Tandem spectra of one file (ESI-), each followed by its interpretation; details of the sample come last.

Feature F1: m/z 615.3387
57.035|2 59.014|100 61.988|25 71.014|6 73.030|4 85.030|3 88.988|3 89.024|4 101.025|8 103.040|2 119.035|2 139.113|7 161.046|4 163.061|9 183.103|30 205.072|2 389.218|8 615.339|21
Main product ions: 389.218 C19H33O8-, 183.103 C10H15O3-, 163.061 C6H11O5-, 59.014 C2H3O2-. Formula only (level 4): ion C31H51O12-; adduct uncertain. Energy setting: 27.5.

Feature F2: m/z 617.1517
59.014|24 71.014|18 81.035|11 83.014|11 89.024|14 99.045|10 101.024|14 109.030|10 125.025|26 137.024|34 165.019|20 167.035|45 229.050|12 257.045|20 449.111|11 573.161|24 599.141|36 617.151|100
Main product ions: 599.141 C29H27O14-, 167.035 C8H7O4-, 137.024 C7H5O3-, 125.025 C6H5O3-. Ion C29H29O15-, likely [M-H]- of C29H30O15; structure open. Estimated probability 0.96. Energy setting: 27.5.

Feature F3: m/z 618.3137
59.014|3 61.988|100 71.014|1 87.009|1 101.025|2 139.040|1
The ion is best explained as C29H48NO13-. Energy setting: 27.5.

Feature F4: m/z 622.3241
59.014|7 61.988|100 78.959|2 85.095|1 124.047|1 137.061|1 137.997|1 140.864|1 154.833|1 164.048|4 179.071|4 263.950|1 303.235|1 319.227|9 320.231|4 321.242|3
Not annotated. Energy setting: 27.5.

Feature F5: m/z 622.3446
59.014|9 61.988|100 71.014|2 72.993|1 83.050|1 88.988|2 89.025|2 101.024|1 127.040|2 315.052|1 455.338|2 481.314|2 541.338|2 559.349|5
Unknown. Energy setting: 27.5.

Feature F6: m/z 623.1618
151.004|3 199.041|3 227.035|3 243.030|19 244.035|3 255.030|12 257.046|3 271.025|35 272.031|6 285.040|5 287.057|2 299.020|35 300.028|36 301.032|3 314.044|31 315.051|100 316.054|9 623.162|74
Peaks explained: 315.051 C16H11O7-, 243.030 C13H7O5-. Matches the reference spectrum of isorhamnetin-3-O-rutinoside. Formula C28H32O16, ion [M-H]-, structure COc1cc(-c2oc3cc(O)cc(O)c3c(=O)c2OC2OC(COC3OC(C)C(O)C(O)C3O)C(O)C(O)C2O)ccc1O. Ambiguous: COc1cc(-c2oc3cc(O)cc(O)c3c(=O)c2OCC2OC(OC3OC(C)C(O)C(O)C3O)C(O)C(O)C2O)ccc1O fits too. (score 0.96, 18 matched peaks). Energy setting: 27.5.

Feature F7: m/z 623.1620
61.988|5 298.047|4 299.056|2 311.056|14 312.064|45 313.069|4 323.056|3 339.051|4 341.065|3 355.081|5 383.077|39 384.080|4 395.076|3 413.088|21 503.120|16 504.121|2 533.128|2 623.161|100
Fragments: 503.120 C24H23O12-, 413.088 C21H17O9-, 339.051 C18H11O7-, 311.056 C17H11O6-, 299.056 C16H11O6-. The ion is C28H31O16-. Estimated probability 1.00. Energy setting: 27.5.

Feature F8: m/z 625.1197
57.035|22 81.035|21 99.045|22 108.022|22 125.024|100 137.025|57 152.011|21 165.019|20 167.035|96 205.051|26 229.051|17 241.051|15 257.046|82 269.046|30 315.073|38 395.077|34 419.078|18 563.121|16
Fragment formulas: 257.046 C14H9O5-, 167.035 C8H7O4-, 137.025 C7H5O3-, 125.024 C6H5O3-. Ion C30H25O15-, likely [M-H]- of C30H26O15; structure open. Estimated probability 0.97. Energy setting: 27.5.

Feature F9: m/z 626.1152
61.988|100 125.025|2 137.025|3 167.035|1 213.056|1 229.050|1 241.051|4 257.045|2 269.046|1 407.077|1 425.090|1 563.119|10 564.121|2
Unassigned. Energy setting: 27.5.

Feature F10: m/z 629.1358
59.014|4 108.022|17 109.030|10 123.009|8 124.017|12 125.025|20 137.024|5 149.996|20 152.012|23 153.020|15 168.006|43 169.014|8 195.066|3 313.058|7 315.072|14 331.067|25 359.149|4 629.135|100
Assigned ions: 315.072 C13H15O9-, 153.020 C7H5O4-, 125.025 C6H5O3-, 109.030 C6H5O2-. Ion C26H29O18-, likely [M-H]- of C26H30O18; structure open. Estimated probability 0.98. Energy setting: 27.5.

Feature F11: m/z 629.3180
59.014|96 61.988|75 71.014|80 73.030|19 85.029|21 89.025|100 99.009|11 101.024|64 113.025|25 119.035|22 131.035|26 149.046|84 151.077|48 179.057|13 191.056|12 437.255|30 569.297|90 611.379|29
Peaks explained: 569.297 C29H45O11-, 89.025 C3H5O3-, 59.014 C2H3O2-. Ion formula probably C31H49O13-. Estimated probability 0.63. Energy setting: 27.5.

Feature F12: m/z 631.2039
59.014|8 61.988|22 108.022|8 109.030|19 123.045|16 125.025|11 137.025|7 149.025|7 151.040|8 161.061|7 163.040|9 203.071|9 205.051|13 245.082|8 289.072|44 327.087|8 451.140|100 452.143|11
Fragment formulas: 451.140 C25H23O8-, 289.072 C15H13O6-, 123.045 C7H7O2-, 109.030 C6H5O2-. The ion is C31H35O14-. Estimated probability 1.00. Energy setting: 27.5.

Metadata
Source given for the study: Laurus nobilis
Acquired on: Q Exactive
Title: Reference metabolome of Laurus nobilis, several tissues, redundant spectra removed
